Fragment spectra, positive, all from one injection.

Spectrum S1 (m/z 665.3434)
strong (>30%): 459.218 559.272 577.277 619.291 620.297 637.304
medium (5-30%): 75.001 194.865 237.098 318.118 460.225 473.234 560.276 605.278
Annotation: No confident match or formula. tR 921 s.

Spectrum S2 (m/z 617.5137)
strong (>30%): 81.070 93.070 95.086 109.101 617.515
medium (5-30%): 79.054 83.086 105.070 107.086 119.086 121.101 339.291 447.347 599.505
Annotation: Tentative composition C39H69O5+. Estimated probability 0.70. tR 924 s.

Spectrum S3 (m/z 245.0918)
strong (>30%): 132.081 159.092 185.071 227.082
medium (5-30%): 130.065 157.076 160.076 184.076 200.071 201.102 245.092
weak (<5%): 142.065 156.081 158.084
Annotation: Ion formula C13H13N2O3+; adduct and structure open. Estimated probability 1.00. tR 932 s.

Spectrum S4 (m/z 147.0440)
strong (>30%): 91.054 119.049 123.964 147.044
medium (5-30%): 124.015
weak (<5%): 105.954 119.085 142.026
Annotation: Assigned ions: 119.049 C8H7O+, 91.054 C7H7+. Ion formula C9H7O2+; adduct and structure open. Estimated probability 1.00. tR 933 s.

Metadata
Source: Solanum lycopersicum
Instrument: Q Exactive
Run details: extract: methanol-water (1:1); method: Scherzo column, positive ESI, Q Exactive; material: Leaves
Data set: Tomato Endophyte Positive Mode
Accession: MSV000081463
